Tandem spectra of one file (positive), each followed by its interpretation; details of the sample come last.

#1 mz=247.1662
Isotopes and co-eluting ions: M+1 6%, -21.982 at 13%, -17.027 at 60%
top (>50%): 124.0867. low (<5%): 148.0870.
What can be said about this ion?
The ion is C12H19N6+. tR 1213 s. Collision energy 40.
Peak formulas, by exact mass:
  124.0867 = C6H10N3+ loss of C6H9N3
  148.0870 = C8H10N3+ loss of C4H9N3

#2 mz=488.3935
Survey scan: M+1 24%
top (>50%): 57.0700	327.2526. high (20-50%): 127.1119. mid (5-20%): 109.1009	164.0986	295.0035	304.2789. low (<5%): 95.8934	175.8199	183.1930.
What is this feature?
Ion formula probably C27H54NO6+. tR 1215 s. Collision energy 40.
Peak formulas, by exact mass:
  57.0700 = C4H9+
  109.1009 = C8H13+
  127.1119 = C8H15O+
  327.2526 = C19H35O4+ loss of C8H19NO2

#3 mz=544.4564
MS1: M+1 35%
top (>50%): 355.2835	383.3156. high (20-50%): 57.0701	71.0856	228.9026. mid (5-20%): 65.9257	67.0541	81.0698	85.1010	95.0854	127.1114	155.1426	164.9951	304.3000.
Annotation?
Likely formula C31H58O6 ([M+NH4]+, ion C31H62NO6+). Class: Glycerolipids. tR 1215 s. Collision energy 40.
Peak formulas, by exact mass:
  57.0701 = C4H9+
  67.0541 = C5H7+
  71.0856 = C5H11+
  81.0698 = C6H9+
  85.1010 = C6H13+
  95.0854 = C7H11+
  127.1114 = C8H15O+
  155.1426 = C10H19O+
  355.2835 = C21H39O4+ loss of C10H23NO2
  383.3156 = C23H43O4+ loss of C8H19NO2

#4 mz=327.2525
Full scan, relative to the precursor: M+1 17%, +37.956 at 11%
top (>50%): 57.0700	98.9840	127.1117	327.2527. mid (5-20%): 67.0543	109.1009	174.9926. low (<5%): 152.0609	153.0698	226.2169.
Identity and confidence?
The ion is C19H35O4+. May be an in-source fragment. tR 1215 s. Collision energy 40.
Peak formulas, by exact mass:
  57.0700 = C4H9+
  67.0543 = C5H7+
  109.1009 = C8H13+
  127.1117 = C8H15O+
  327.2527 = C19H35O4+ (precursor)

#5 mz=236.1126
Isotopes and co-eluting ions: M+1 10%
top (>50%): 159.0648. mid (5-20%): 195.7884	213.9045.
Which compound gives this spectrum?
The ion is C9H18NO6+. tR 1213 s. Collision energy 40.
Peak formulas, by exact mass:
  159.0648 = C7H11O4+ loss of C2H7NO2
Possible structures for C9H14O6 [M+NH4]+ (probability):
  triacetin, CC(=O)OCC(COC(C)=O)OC(C)=O (37%)
  none of these (63%)

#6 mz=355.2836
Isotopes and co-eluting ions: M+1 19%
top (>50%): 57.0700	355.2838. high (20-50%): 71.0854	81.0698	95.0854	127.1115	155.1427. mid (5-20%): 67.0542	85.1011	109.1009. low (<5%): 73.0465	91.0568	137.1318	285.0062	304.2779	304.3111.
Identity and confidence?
The ion is C21H39O4+. May be an in-source fragment. tR 1215 s. Collision energy 40.
Peak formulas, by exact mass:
  57.0700 = C4H9+
  67.0542 = C5H7+
  71.0854 = C5H11+
  81.0698 = C6H9+
  85.1011 = C6H13+
  95.0854 = C7H11+
  109.1009 = C8H13+
  127.1115 = C8H15O+
  155.1427 = C10H19O+
  355.2838 = C21H39O4+ (precursor)

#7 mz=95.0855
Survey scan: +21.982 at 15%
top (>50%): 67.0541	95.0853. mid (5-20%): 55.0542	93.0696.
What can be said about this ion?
The ion is C7H11+. tR 1212 s. Collision energy 40.
Peak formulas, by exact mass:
  55.0542 = C4H7+ loss of C3H4
  67.0541 = C5H7+ loss of C2H4
  95.0853 = C7H11+ (precursor)

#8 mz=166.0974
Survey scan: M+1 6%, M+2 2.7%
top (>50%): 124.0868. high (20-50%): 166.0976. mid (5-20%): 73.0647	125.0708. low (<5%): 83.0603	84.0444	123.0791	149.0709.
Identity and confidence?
The ion is C8H12N3O+. tR 1214 s. Collision energy 40.
Peak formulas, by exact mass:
  73.0647 = C4H9O+ loss of C4H3N3
  124.0868 = C6H10N3+ loss of C2H2O
  125.0708 = C6H9N2O+ loss of C2H3N
  149.0709 = C8H9N2O+ loss of NH3
  166.0976 = C8H12N3O+ (precursor)

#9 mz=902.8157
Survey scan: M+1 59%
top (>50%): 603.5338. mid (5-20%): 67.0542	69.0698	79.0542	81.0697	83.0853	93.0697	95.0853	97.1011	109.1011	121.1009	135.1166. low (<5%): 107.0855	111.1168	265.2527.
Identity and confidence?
triacylglycerol; TG 54:3; C57H104O6; [M+NH4]+. Only the total of carbons and double bonds is known. tR 1213 s. Collision energy 40.
Peak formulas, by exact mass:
  67.0542 = C5H7+
  69.0698 = C5H9+
  79.0542 = C6H7+
  81.0697 = C6H9+
  83.0853 = C6H11+
  93.0697 = C7H9+
  95.0853 = C7H11+
  97.1011 = C7H13+
  109.1011 = C8H13+
  121.1009 = C9H13+
  135.1166 = C10H15+
  603.5338 = C39H71O4+

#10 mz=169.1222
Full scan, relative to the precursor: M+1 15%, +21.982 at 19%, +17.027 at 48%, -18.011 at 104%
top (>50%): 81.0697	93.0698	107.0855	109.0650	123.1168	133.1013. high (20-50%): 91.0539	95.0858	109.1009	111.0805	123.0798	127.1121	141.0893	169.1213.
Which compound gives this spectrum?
Likely formula C10H16O2 ([M+H]+, ion C10H17O2+). tR 1211 s. Collision energy 40.
Peak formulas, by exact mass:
  81.0697 = C6H9+ loss of C4H8O2
  91.0539 = C7H7+ loss of C3H10O2
  93.0698 = C7H9+ loss of C3H8O2
  95.0858 = C7H11+ loss of C3H6O2
  107.0855 = C8H11+ loss of C2H6O2
  109.0650 = C7H9O+ loss of C3H8O
  109.1009 = C8H13+ loss of C2H4O2
  111.0805 = C7H11O+ loss of C3H6O
  123.0798 = C8H11O+ loss of C2H6O
  123.1168 = C9H15+ loss of CH2O2
  127.1121 = C8H15O+ loss of C2H2O
  133.1013 = C10H13+ loss of 2 H2O
  169.1213 = C10H17O2+ (precursor)

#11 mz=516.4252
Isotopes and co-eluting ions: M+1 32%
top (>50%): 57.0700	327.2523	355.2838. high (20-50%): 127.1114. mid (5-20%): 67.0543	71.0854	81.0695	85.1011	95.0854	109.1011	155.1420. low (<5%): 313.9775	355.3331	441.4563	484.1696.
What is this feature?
Likely formula C29H54O6 ([M+NH4]+, ion C29H58NO6+). tR 1214 s. Collision energy 40.
Peak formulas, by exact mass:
  57.0700 = C4H9+
  67.0543 = C5H7+
  71.0854 = C5H11+
  81.0695 = C6H9+
  85.1011 = C6H13+
  95.0854 = C7H11+
  109.1011 = C8H13+
  127.1114 = C8H15O+
  155.1420 = C10H19O+
  327.2523 = C19H35O4+ loss of C10H23NO2
  355.2838 = C21H39O4+ loss of C8H19NO2

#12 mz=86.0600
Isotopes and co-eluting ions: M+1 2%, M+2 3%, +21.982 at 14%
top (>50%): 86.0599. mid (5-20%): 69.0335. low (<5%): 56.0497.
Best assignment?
The ion is C4H8NO+. May be an in-source fragment. tR 1212 s. Collision energy 40.
Peak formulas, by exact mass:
  56.0497 = C3H6N+ loss of CH2O
  69.0335 = C4H5O+ loss of NH3
  86.0599 = C4H8NO+ (precursor)

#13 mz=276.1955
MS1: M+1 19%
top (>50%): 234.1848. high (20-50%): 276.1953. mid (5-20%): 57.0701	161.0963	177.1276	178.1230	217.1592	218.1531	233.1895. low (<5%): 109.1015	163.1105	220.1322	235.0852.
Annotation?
The ion is C17H26NO2+. tR 1212 s. Collision energy 40.
Peak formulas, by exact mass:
  57.0701 = C4H9+
  109.1015 = C8H13+ loss of C9H13NO2
  161.0963 = C11H13O+ loss of C6H13NO
  177.1276 = C12H17O+ loss of C5H9NO
  178.1230 = C11H16NO+ loss of C6H10O
  217.1592 = C15H21O+ loss of C2H5NO
  218.1531 = C14H20NO+ loss of C3H6O
  220.1322 = C13H18NO2+ loss of C4H8
  233.1895 = C16H25O+ loss of HNCO
  234.1848 = C15H24NO+ loss of C2H2O
  276.1953 = C17H26NO2+ (precursor)

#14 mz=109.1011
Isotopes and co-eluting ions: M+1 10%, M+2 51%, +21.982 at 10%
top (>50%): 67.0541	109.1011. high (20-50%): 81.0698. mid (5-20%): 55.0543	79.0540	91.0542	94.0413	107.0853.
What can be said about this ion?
The ion is C8H13+. tR 1213 s. Collision energy 40.
Peak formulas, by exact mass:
  55.0543 = C4H7+ loss of C4H6
  67.0541 = C5H7+ loss of C3H6
  79.0540 = C6H7+ loss of C2H6
  81.0698 = C6H9+ loss of C2H4
  109.1011 = C8H13+ (precursor)

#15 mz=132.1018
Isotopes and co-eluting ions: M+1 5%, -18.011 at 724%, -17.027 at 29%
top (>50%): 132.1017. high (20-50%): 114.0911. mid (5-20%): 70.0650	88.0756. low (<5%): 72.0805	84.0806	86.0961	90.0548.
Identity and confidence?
[M+H]+ of C6H13NO2. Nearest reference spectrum 4-(2-Hydroxyethyl)morpholine, OCCN1CCOCC1; the fit is partial, so an isomer is as likely. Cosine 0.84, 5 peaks. tR 1214 s. Collision energy 40.
Peak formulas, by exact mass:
  70.0650 = C4H8N+ loss of C2H6O2
  84.0806 = C5H10N+ loss of CH4O2
  86.0961 = C5H12N+ loss of CH2O2
  88.0756 = C4H10NO+ loss of C2H4O
  114.0911 = C6H12NO+ loss of H2O
  132.1017 = C6H14NO2+ (precursor)

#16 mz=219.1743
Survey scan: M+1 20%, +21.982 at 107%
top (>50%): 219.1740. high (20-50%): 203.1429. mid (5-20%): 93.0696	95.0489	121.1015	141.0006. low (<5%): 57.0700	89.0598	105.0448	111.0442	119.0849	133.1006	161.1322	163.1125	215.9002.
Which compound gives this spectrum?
The ion is C15H23O+. tR 1211 s. Collision energy 40.
Peak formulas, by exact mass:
  57.0700 = C4H9+ loss of C11H14O
  93.0696 = C7H9+ loss of C8H14O
  95.0489 = C6H7O+ loss of C9H16
  119.0849 = C9H11+ loss of C6H12O
  121.1015 = C9H13+ loss of C6H10O
  133.1006 = C10H13+ loss of C5H10O
  161.1322 = C12H17+ loss of C3H6O
  163.1125 = C11H15O+ loss of C4H8
  203.1429 = C14H19O+ loss of CH4
  219.1740 = C15H23O+ (precursor)
Possible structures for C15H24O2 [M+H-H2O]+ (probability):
  3,5-Di-tert-butyl-4-hydroxybenzyl alcohol, CC(C)(C)c1cc(CO)cc(C(C)(C)C)c1O (30%)
  none of these (70%)

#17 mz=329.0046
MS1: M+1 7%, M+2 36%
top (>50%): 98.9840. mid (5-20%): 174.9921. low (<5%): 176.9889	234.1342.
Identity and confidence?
No confident match or formula. tR 1214 s. Collision energy 40.

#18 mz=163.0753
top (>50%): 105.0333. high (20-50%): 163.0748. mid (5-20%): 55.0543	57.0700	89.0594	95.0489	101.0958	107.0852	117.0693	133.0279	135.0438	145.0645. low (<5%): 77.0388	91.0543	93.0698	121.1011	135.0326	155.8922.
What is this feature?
The ion is C10H11O2+. tR 1212 s. Collision energy 40.
Peak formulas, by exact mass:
  55.0543 = C4H7+ loss of C6H4O2
  93.0698 = C7H9+ loss of C3H2O2
  95.0489 = C6H7O+ loss of C4H4O
  105.0333 = C7H5O+ loss of C3H6O
  107.0852 = C8H11+ loss of C2O2
  117.0693 = C9H9+ loss of CH2O2
  133.0279 = C8H5O2+ loss of C2H6
  135.0438 = C8H7O2+ loss of C2H4
  145.0645 = C10H9O+ loss of H2O
  163.0748 = C10H11O2+ (precursor)
Possible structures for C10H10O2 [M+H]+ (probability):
  Benzoylacetone, CC(=O)CC(=O)c1ccccc1 (18%)
  none of these (82%)

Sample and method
Acquired on: Thermo Q Exactive HF-X Orbitrap
This injection: method: data-dependent MS/MS, positive mode; run type: pooled QC; chromatography: HILIC; SeQuant ZIC- pHILIC (150 x 2.1mm,5um); material: Brain
Project: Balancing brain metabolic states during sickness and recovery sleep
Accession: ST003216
